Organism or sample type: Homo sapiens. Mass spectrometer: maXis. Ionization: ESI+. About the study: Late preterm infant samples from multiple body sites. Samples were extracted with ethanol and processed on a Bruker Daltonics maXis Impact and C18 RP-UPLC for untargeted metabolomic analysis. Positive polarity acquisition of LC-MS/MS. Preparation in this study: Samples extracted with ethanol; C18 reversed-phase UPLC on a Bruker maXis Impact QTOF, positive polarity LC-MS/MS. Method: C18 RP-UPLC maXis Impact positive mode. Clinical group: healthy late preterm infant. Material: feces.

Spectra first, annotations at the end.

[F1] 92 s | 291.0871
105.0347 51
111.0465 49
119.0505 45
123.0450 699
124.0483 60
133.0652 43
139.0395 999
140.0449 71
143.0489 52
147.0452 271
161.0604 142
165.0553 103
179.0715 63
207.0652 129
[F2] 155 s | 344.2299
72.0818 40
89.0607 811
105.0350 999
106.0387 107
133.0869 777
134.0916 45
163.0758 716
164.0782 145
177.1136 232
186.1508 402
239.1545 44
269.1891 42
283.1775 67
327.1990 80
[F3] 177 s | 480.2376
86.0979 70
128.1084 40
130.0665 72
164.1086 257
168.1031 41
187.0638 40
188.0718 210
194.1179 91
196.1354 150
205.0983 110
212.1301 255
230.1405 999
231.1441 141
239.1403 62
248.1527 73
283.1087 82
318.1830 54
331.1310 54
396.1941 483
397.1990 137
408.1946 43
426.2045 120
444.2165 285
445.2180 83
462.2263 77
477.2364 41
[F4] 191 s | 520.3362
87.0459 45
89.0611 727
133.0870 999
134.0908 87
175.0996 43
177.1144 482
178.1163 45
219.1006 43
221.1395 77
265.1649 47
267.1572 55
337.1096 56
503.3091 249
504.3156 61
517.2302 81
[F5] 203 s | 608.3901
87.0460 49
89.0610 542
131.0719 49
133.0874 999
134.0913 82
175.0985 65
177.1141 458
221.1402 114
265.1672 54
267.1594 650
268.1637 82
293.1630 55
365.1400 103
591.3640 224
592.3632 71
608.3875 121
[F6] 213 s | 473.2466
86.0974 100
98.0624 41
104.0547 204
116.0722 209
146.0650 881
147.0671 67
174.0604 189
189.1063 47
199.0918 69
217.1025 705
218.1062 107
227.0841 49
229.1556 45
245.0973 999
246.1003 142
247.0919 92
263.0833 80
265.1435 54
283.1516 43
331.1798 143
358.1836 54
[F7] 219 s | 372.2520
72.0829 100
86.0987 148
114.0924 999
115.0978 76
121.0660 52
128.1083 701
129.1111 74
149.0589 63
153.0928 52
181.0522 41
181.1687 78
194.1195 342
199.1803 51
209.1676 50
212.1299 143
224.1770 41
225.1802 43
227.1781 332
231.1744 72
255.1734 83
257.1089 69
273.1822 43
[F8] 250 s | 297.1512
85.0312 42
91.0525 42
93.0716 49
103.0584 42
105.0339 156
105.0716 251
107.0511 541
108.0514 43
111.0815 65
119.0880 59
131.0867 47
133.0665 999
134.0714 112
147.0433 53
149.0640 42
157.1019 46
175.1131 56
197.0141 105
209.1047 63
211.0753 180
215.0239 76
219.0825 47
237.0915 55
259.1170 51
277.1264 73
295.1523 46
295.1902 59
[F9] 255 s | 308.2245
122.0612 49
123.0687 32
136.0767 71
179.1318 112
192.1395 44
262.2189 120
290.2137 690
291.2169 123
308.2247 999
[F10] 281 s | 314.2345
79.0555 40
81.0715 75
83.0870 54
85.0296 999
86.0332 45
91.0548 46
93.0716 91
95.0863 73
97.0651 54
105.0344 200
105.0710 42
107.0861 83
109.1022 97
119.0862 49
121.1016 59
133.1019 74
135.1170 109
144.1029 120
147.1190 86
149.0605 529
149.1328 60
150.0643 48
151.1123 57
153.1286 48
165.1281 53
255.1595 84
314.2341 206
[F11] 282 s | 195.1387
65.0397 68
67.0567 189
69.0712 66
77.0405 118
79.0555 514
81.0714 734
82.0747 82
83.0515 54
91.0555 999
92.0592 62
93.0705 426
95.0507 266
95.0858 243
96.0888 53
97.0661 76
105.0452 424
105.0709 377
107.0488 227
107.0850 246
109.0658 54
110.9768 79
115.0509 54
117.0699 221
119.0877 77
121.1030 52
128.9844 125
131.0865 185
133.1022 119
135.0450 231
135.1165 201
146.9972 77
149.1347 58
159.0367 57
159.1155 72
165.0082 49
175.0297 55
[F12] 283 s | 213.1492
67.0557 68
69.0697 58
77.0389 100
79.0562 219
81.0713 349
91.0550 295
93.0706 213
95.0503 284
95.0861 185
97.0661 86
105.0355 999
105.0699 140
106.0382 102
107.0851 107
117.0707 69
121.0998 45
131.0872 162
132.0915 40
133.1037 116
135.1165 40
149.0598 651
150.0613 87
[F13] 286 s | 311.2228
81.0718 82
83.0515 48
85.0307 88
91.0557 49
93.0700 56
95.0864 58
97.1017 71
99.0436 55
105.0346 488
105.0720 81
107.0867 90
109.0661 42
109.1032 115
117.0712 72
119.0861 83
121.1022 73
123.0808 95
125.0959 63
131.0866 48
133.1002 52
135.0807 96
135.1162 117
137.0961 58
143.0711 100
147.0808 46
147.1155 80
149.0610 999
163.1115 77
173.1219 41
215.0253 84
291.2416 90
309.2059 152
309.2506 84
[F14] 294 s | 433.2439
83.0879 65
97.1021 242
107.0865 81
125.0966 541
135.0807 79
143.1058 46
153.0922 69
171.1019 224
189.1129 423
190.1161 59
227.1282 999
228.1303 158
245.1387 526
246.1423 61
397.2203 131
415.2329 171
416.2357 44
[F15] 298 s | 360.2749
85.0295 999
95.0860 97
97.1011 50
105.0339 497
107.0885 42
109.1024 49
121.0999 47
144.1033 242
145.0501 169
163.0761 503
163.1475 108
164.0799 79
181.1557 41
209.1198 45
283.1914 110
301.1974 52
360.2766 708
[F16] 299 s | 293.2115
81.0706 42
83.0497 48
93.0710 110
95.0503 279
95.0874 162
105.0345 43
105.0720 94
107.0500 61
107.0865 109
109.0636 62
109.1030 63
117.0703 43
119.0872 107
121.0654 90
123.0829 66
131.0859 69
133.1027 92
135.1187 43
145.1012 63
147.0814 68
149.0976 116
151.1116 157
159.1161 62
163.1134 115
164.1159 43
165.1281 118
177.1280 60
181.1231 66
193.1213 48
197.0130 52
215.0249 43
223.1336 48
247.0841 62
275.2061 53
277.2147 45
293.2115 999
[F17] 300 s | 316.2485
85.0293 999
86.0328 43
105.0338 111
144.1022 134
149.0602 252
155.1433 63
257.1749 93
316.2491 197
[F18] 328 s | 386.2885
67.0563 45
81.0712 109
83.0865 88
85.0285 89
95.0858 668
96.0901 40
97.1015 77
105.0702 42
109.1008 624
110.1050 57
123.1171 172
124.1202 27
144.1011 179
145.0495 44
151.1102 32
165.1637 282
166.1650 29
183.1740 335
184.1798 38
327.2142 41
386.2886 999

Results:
F1 (291.0871): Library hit: epicatechin; C15H14O6; [M+H]+; Oc1cc(O)c2c(c1)OC(c1ccc(O)c(O)c1)C(O)C2. Alternative with the same formula: 3`,4,4`,5,7-Pentahydroxyflavan (Oc1cc(O)c2c(c1)OC(c1ccc(O)c(O)c1)CC2O). (Flavonoids).
Assigned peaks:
  207.0652: C11H11O4+ loss of C4H4O2
  179.0715: C10H11O3+ loss of C5H4O3
  165.0553: C9H9O3+ loss of C6H6O3
  161.0604: C10H9O2+ loss of C5H6O4
  147.0452: C9H7O2+ loss of C6H8O4
  143.0489: C10H7O+ loss of C5H8O5
  139.0395: C7H7O3+ loss of C8H8O3
  123.0450: C7H7O2+ loss of C8H8O4
  119.0505: C8H7O+ loss of C7H8O5
F2 (344.2299): The ion is C14H34NO8+. Confidence 0.99.
Assigned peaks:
  283.1775: C12H27O7+ loss of C2H7NO
  186.1508: C10H20NO2+ loss of C4H14O6
  177.1136: C8H17O4+ loss of C6H17NO4
  163.0758: C10H11O2+ loss of C4H23NO6
  133.0869: C6H13O3+
  105.0350: C7H5O+
  89.0607: C4H9O2+
F3 (480.2376): Ion C23H34N3O8+, likely [M+H]+ of C23H33N3O8; structure open. Likely class: Carboxylic acids and derivatives. Confidence 0.94.
Assigned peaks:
  462.2263: C23H32N3O7+ loss of H2O
  444.2165: C23H30N3O6+ loss of 2 H2O
  426.2045: C23H28N3O5+ loss of 3 H2O
  408.1946: C23H26N3O4+ loss of H8O4
  396.1941: C22H26N3O4+ loss of CH8O4
  331.1310: C17H19N2O5+ loss of C6H15NO3
  318.1830: C17H24N3O3+ loss of C6H10O5
  239.1403: C12H19N2O3+
  230.1405: C11H20NO4+
  212.1301: C11H18NO3+
  205.0983: C11H13N2O2+
  196.1354: C11H18NO2+
  194.1179: C11H16NO2+
  188.0718: C11H10NO2+
  168.1031: C9H14NO2+
  164.1086: C10H14NO+
  130.0665: C9H8N+
  128.1084: C7H14NO+
  86.0979: C5H12N+
Candidates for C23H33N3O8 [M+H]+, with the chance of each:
  CC(C)CC(NCC(=O)C(O)C(O)C(O)CO)C(=O)NC(Cc1c[nH]c2ccccc12)C(=O)O (in silico): 15%
  CCC(C)C(NCC(=O)C(O)C(O)C(O)CO)C(=O)NC(Cc1c[nH]c2ccccc12)C(=O)O (in silico): 4%
  something else: 81%
F4 (520.3362): undecaethylene glycol, OCCOCCOCCOCCOCCOCCOCCOCCOCCOCCOCCO; C22H46O12, [M+NH4]+. No standard was run. Likely class: Organooxygen compounds. Confidence 0.92.
Assigned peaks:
  503.3091: C22H47O12+ loss of NH3
  265.1649: C12H25O6+ (piece *CCOCCOCCOCCOCCOCCO)
  221.1395: C10H21O5+ (piece *CCOCCOCCOCCOCCO)
  177.1144: C8H17O4+ (piece *CCOCCOCCOCCO)
  133.0870: C6H13O3+ (piece *CCOCCOCCO)
  89.0611: C4H9O2+ (piece *CCOCCO)
  87.0459: C4H7O2+
Candidates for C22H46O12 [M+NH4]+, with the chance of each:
  undecaethylene glycol, OCCOCCOCCOCCOCCOCCOCCOCCOCCOCCOCCO: 92%
  something else: 8%
F5 (608.3901): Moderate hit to HO-PEG13-OH, OCCOCCOCCOCCOCCOCCOCCOCCOCCOCCOCCOCCOCCO; C26H54O14 as [M+NH4]+. The formula is firmer than the structure.
Assigned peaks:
  608.3875: C26H58NO14+ (precursor)
  265.1672: C12H25O6+
  221.1402: C10H21O5+
  177.1141: C8H17O4+
  133.0874: C6H13O3+
  89.0610: C4H9O2+
  87.0460: C4H7O2+
F6 (473.2466): Ion C21H37N4O6S+, likely [M+H]+ of C21H36N4O6S; structure open. Confidence 0.97.
Assigned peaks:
  358.1836: C16H28N3O4S+ loss of C5H9NO2
  263.0833: C8H15N4O4S+
  229.1556: C11H21N2O3+
  189.1063: C8H17N2OS+
  174.0604: C7H12NO2S+
  146.0650: C6H12NOS+
  116.0722: C5H10NO2+
  104.0547: C4H10NS+
  86.0974: C5H12N+
Candidates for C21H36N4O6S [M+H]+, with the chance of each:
  CCC(C)C(NC(=O)C(C)NC(=O)C(CCSC)NC(C)=O)C(=O)N1CCCC1C(=O)O (in silico): 9%
  CSCCC(NC(C)=O)C(=O)NC(C)C(=O)NC(CC(C)C)C(=O)N1CCCC1C(=O)O (in silico): 5%
  something else: 86%
F7 (372.2520): Ion C18H34N3O5+, likely [M+H]+ of C18H33N3O5; structure open.
Assigned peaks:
  273.1822: C13H25N2O4+ loss of C5H9NO
  255.1734: C13H23N2O3+ loss of C5H11NO2
  231.1744: C16H23O+ loss of C2H11N3O4
  227.1781: C12H23N2O2+ loss of C6H11NO3
  224.1770: C12H22N3O+ loss of C6H12O4
  212.1299: C11H18NO3+ loss of C7H16N2O2
  209.1676: C12H21N2O+ loss of C6H13NO4
  199.1803: C11H23N2O+ loss of C7H11NO4
  194.1195: C11H16NO2+ loss of C7H18N2O3
  181.0522: C9H9O4+ loss of C9H25N3O
  153.0928: C9H13O2+
  128.1083: C7H14NO+
  121.0660: C8H9O+
  114.0924: C6H12NO+
F8 (297.1512): The ion is C19H21O3+. Likely class: Diarylheptanoids.
Assigned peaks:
  237.0915: C16H13O2+ loss of C3H8O
  219.0825: C16H11O+ loss of C3H10O2
  211.0753: C14H11O2+ loss of C5H10O
  175.1131: C12H15O+ loss of C7H6O2
  157.1019: C12H13+ loss of C7H8O3
  133.0665: C9H9O+ loss of C10H12O2
  131.0867: C10H11+ loss of C9H10O3
  111.0815: C7H11O+ loss of C12H10O2
  107.0511: C7H7O+ loss of C12H14O2
  105.0716: C8H9+ loss of C11H12O3
  105.0339: C7H5O+ loss of C12H16O2
  93.0716: C7H9+
F9 (308.2245): Ion C18H30NO3+, likely [M+H]+ of C18H29NO3; structure open. Likely class: Pyridines and derivatives. Confidence 1.00.
Assigned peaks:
  308.2247: C18H30NO3+ (precursor)
  290.2137: C18H28NO2+ loss of H2O
  262.2189: C17H28NO+ loss of CH2O2
  192.1395: C12H18NO+ loss of C6H12O2
  136.0767: C8H10NO+ loss of C10H20O2
  122.0612: C7H8NO+ loss of C11H22O2
F10 (314.2345): CAR 10:1, C17H31NO4, [M+H]+; acylcarnitine by its class-specific fragments.
Assigned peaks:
  314.2341: C17H32NO4+ (precursor)
  255.1595: C14H23O4+ loss of C3H9N
  165.1281: C11H17O+ loss of C6H15NO3
  153.1286: C10H17O+ loss of C7H15NO3
  151.1123: C10H15O+ loss of C7H17NO3
  149.1328: C11H17+ loss of C6H15NO4
  149.0605: C9H9O2+ loss of C8H23NO2
  147.1190: C11H15+ loss of C6H17NO4
  144.1029: C7H14NO2+ loss of C10H18O2
  135.1170: C10H15+ loss of C7H17NO4
  133.1019: C10H13+ loss of C7H19NO4
  121.1016: C9H13+ loss of C8H19NO4
  119.0862: C9H11+ loss of C8H21NO4
  109.1022: C8H13+
  107.0861: C8H11+
  105.0710: C8H9+
  105.0344: C7H5O+
  97.0651: C6H9O+
  95.0863: C7H11+
  93.0716: C7H9+
  91.0548: C7H7+
  85.0296: C4H5O2+
  83.0870: C6H11+
  81.0715: C6H9+
  79.0555: C6H7+
F11 (195.1387): The ion is C12H19O2+. Confidence 1.00.
Assigned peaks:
  149.1347: C11H17+ loss of CH2O2
  135.1165: C10H15+ loss of C2H4O2
  133.1022: C10H13+ loss of C2H6O2
  131.0865: C10H11+ loss of C2H8O2
  121.1030: C9H13+ loss of C3H6O2
  117.0699: C9H9+ loss of C3H10O2
  109.0658: C7H9O+ loss of C5H10O
  107.0850: C8H11+ loss of C4H8O2
  107.0488: C7H7O+ loss of C5H12O
  105.0709: C8H9+ loss of C4H10O2
  97.0661: C6H9O+ loss of C6H10O
  95.0858: C7H11+ loss of C5H8O2
  95.0507: C6H7O+ loss of C6H12O
  93.0705: C7H9+ loss of C5H10O2
  91.0555: C7H7+ loss of C5H12O2
  81.0714: C6H9+ loss of C6H10O2
  79.0555: C6H7+ loss of C6H12O2
  69.0712: C5H9+ loss of C7H10O2
  65.0397: C5H5+ loss of C7H14O2
F12 (213.1492): The ion is C12H21O3+.
Assigned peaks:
  135.1165: C10H15+ loss of C2H6O3
  131.0872: C10H11+ loss of C2H10O3
  117.0707: C9H9+ loss of C3H12O3
  107.0851: C8H11+ loss of C4H10O3
  105.0699: C8H9+ loss of C4H12O3
  105.0355: C7H5O+ loss of C5H16O2
  97.0661: C6H9O+ loss of C6H12O2
  95.0861: C7H11+ loss of C5H10O3
  95.0503: C6H7O+ loss of C6H14O2
  93.0706: C7H9+ loss of C5H12O3
  91.0550: C7H7+ loss of C5H14O3
  81.0713: C6H9+ loss of C6H12O3
  77.0389: C6H5+ loss of C6H16O3
  69.0697: C5H9+ loss of C7H12O3
  67.0557: C5H7+ loss of C7H14O3
F13 (311.2228): Ion formula probably C18H31O4+. Confidence 0.74.
Assigned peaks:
  163.1115: C11H15O+ loss of C7H16O3
  149.0610: C9H9O2+ loss of C9H22O2
  147.0808: C10H11O+ loss of C8H20O3
  143.0711: C7H11O3+ loss of C11H20O
  137.0961: C9H13O+ loss of C9H18O3
  135.1162: C10H15+ loss of C8H16O4
  135.0807: C9H11O+ loss of C9H20O3
  131.0866: C10H11+ loss of C8H20O4
  125.0959: C8H13O+ loss of C10H18O3
  123.0808: C8H11O+ loss of C10H20O3
  121.1022: C9H13+ loss of C9H18O4
  119.0861: C9H11+ loss of C9H20O4
  117.0712: C9H9+ loss of C9H22O4
  109.1032: C8H13+
  109.0661: C7H9O+
  107.0867: C8H11+
  105.0346: C7H5O+
  99.0436: C5H7O2+
  97.1017: C7H13+
  95.0864: C7H11+
  93.0700: C7H9+
  91.0557: C7H7+
  81.0718: C6H9+
F14 (433.2439): Ion formula probably C21H37O9+.
Assigned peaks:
  415.2329: C21H35O8+ loss of H2O
  245.1387: C12H21O5+ loss of C9H16O4
  227.1282: C12H19O4+
  189.1129: C9H17O4+
  171.1019: C9H15O3+
  153.0922: C9H13O2+
  135.0807: C9H11O+
  125.0966: C8H13O+
  107.0865: C8H11+
  97.1021: C7H13+
F15 (360.2749): Fragments are those of a acylcarnitine. Mass fits CAR 12:0;O, C19H37NO5, as [M+H]+.
Assigned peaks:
  360.2766: C19H38NO5+ (precursor)
  283.1914: C16H27O4+ loss of C3H11NO
  163.1475: C12H19+ loss of C7H19NO5
  163.0761: C10H11O2+ loss of C9H27NO3
  145.0501: C6H9O4+
  144.1033: C7H14NO2+
  109.1024: C8H13+
  105.0339: C7H5O+
  97.1011: C7H13+
  95.0860: C7H11+
  85.0295: C4H5O2+
F16 (293.2115): The ion is C18H29O3+.
Assigned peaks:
  293.2115: C18H29O3+ (precursor)
  223.1336: C13H19O3+ loss of C5H10
  181.1231: C11H17O2+ loss of C7H12O
  177.1280: C12H17O+ loss of C6H12O2
  165.1281: C11H17O+ loss of C7H12O2
  163.1134: C11H15O+ loss of C7H14O2
  151.1116: C10H15O+ loss of C8H14O2
  149.0976: C10H13O+ loss of C8H16O2
  147.0814: C10H11O+ loss of C8H18O2
  145.1012: C11H13+ loss of C7H16O3
  135.1187: C10H15+ loss of C8H14O3
  133.1027: C10H13+ loss of C8H16O3
  131.0859: C10H11+ loss of C8H18O3
  121.0654: C8H9O+ loss of C10H20O2
  119.0872: C9H11+ loss of C9H18O3
  117.0703: C9H9+ loss of C9H20O3
  109.1030: C8H13+ loss of C10H16O3
  107.0865: C8H11+ loss of C10H18O3
  107.0500: C7H7O+ loss of C11H22O2
  105.0345: C7H5O+ loss of C11H24O2
  95.0874: C7H11+ loss of C11H18O3
  95.0503: C6H7O+ loss of C12H22O2
  93.0710: C7H9+
  83.0497: C5H7O+
  81.0706: C6H9+
F17 (316.2485): Lipid: CAR 10:0 (C17H33NO4, [M+H]+).
Assigned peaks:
  316.2491: C17H34NO4+ (precursor)
  257.1749: C14H25O4+ loss of C3H9N
  155.1433: C10H19O+ loss of C7H15NO3
  149.0602: C9H9O2+ loss of C8H25NO2
  144.1022: C7H14NO2+ loss of C10H20O2
  105.0338: C7H5O+
  85.0293: C4H5O2+
F18 (386.2885): The ion is C21H40NO5+. Confidence 1.00.
Assigned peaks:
  386.2886: C21H40NO5+ (precursor)
  183.1740: C12H23O+
  165.1637: C12H21+
  145.0495: C6H9O4+
  123.1171: C9H15+
  109.1008: C8H13+
  105.0702: C8H9+
  97.1015: C7H13+
  95.0858: C7H11+
  85.0285: C4H5O2+
  83.0865: C6H11+
  81.0712: C6H9+
